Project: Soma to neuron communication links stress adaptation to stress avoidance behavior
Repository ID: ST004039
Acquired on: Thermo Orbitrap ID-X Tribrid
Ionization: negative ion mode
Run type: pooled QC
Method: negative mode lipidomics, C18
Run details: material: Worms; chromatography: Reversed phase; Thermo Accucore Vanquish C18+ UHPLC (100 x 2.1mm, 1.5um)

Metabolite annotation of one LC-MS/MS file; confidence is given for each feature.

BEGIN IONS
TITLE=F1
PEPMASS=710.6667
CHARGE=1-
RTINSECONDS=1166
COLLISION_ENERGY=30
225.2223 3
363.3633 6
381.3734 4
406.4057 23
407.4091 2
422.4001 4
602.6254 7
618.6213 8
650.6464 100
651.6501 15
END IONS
Composition C44H88NO5-; not identified further. Estimated probability 1.00.
Peak assignments: 363.3633 C25H47O-; 381.3734 C25H49O2-; 406.4057 C27H52NO-; 422.4001 C27H52NO2-; 602.6254 C41H80NO-; 618.6213 C41H80NO2- (C3H8O3 lost); 650.6464 C42H84NO3- (C2H4O2 lost)

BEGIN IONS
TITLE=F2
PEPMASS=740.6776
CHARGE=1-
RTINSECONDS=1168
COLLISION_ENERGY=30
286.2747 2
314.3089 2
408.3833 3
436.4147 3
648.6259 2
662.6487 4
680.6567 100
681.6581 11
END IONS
C45H90NO6-; most likely C43H87NO4 as [M+CH3COO]-. No structure assigned. Class: Sphingolipids. Estimated probability 0.99.
Peak assignments: 680.6567 C43H86NO4- (C2H4O2 lost)

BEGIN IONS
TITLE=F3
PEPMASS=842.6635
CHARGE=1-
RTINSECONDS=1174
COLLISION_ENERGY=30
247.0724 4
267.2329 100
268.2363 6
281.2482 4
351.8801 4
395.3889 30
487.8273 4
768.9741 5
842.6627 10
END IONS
C48H93NO8P-; most likely C48H94NO8P as [M-H]-. No structure assigned. Estimated probability 0.99.
Peak assignments: 267.2329 C17H31O2-; 281.2482 C18H33O2-; 395.3889 C26H51O2-; 842.6627 precursor

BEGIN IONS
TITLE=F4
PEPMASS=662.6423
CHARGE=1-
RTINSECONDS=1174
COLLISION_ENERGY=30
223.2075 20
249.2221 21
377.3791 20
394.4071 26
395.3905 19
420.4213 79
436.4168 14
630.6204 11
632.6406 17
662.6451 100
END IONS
C43H84NO3-; most likely C43H85NO3 as [M-H]-. No structure assigned. Class: Sphingolipids. Estimated probability 0.96.
Peak assignments: 223.2075 C15H27O-; 249.2221 C17H29O-; 377.3791 C26H49O-; 395.3905 C26H51O2-; 420.4213 C28H54NO-; 436.4168 C28H54NO2-; 630.6204 C42H80NO2- (CH4O lost); 662.6451 precursor

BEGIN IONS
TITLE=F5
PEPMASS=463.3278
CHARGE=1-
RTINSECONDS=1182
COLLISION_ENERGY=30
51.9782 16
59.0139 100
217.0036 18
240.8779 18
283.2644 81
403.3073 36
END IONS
Composition C24H47O8-; not identified further. This ion alone may not settle the call. Estimated probability 0.93.
Peak assignments: 59.0139 C2H3O2-; 283.2644 C18H35O2-; 403.3073 C22H43O6- (C2H4O2 lost)

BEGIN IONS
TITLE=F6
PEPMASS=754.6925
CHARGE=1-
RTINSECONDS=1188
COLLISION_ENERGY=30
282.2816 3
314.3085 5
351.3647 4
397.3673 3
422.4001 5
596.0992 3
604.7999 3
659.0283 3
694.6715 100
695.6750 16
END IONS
[M+CH3COO]- of Cer 44:0;O3, C44H89NO4. Estimated probability 0.97.
Peak assignments: 422.4001 C27H52NO2-; 694.6715 C44H88NO4- (C2H4O2 lost)

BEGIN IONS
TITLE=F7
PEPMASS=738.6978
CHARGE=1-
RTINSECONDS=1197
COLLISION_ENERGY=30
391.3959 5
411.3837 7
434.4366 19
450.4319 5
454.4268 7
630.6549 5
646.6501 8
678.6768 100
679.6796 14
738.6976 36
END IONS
Composition C46H92NO5-; not identified further. Estimated probability 1.00.
Peak assignments: 411.3837 C26H51O3-; 434.4366 C29H56NO-; 450.4319 C29H56NO2-; 454.4268 C28H56NO3-; 630.6549 C43H84NO-; 646.6501 C43H84NO2- (C3H8O3 lost); 678.6768 C44H88NO3- (C2H4O2 lost); 738.6976 precursor

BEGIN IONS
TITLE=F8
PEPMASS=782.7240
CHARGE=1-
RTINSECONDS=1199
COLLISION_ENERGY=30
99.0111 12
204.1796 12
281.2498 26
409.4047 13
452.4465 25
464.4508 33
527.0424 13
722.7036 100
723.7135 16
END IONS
[M+CH3COO]- of Cer 46:0;O3, C46H93NO4. Estimated probability 0.97.
Peak assignments: 409.4047 C27H53O2-; 452.4465 C29H58NO2-; 722.7036 C46H92NO4- (C2H4O2 lost)

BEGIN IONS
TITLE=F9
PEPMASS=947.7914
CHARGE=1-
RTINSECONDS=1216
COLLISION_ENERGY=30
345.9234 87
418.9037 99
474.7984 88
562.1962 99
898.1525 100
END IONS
Not annotated.

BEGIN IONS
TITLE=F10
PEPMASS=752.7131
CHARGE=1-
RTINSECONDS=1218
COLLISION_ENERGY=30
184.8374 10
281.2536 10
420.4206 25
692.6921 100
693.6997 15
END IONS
C47H94NO5-; most likely C45H91NO3 as [M+CH3COO]-. No structure assigned. Estimated probability 0.98.
Peak assignments: 420.4206 C28H54NO-; 692.6921 C45H90NO3- (C2H4O2 lost)

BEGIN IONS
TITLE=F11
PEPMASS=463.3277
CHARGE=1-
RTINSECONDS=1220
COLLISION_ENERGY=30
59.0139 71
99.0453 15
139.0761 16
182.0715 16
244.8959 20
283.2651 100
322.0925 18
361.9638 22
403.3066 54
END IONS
Composition C24H47O8-; not identified further. This ion alone may not settle the call. Estimated probability 0.90.
Peak assignments: 59.0139 C2H3O2-; 99.0453 C5H7O2-; 139.0761 C8H11O2-; 283.2651 C18H35O2-; 403.3066 C22H43O6- (C2H4O2 lost)

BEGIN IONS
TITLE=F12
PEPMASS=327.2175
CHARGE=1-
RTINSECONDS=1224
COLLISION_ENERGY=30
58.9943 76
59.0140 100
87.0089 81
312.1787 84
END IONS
Composition C18H31O5-; not identified further. Estimated probability 0.90.
Peak assignments: 59.0140 C2H3O2-; 87.0089 C3H3O3-

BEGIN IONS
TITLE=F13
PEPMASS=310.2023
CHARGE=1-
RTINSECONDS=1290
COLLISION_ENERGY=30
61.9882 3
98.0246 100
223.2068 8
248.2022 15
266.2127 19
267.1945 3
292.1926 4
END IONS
C17H28NO4-; most likely C17H29NO4 as [M-H]-. No structure assigned. Estimated probability 0.86.
Peak assignments: 98.0246 C4H4NO2-; 223.2068 C15H27O- (C2HNO3 lost); 248.2022 C16H26NO- (CH2O3 lost); 266.2127 C16H28NO2- (CO2 lost); 292.1926 C17H26NO3- (H2O lost)

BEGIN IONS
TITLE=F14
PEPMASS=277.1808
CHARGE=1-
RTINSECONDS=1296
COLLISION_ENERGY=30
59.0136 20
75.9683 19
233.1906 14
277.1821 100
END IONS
Composition C17H25O3-; not identified further. Estimated probability 0.97.
Peak assignments: 59.0136 C2H3O2-; 233.1906 C16H25O- (CO2 lost); 277.1821 precursor

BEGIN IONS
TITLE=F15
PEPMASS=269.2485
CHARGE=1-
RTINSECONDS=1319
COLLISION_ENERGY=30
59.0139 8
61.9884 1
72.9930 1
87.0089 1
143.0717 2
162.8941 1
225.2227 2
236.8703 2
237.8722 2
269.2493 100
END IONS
Composition C17H33O2-; not identified further. Estimated probability 0.96.
Peak assignments: 59.0139 C2H3O2-; 225.2227 C15H29O- (C2H4O lost); 269.2493 precursor

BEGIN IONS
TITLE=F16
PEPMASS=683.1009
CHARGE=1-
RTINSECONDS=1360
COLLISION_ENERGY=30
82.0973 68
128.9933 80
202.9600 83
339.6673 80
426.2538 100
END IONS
No annotation.

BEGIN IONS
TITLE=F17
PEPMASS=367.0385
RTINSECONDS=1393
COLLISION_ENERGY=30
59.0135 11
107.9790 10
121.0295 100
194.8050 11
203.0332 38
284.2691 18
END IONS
No annotation.

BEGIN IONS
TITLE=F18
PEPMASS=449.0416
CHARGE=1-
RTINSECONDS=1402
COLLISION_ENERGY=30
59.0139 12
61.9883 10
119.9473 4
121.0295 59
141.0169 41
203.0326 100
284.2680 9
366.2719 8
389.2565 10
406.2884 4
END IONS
Not annotated.

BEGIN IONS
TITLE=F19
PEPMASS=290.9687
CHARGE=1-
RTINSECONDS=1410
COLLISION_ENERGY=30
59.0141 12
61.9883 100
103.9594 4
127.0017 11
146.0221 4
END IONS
Not annotated.

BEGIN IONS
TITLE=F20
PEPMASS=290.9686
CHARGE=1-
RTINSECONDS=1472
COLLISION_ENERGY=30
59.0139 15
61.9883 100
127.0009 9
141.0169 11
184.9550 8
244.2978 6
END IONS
No confident match or formula.
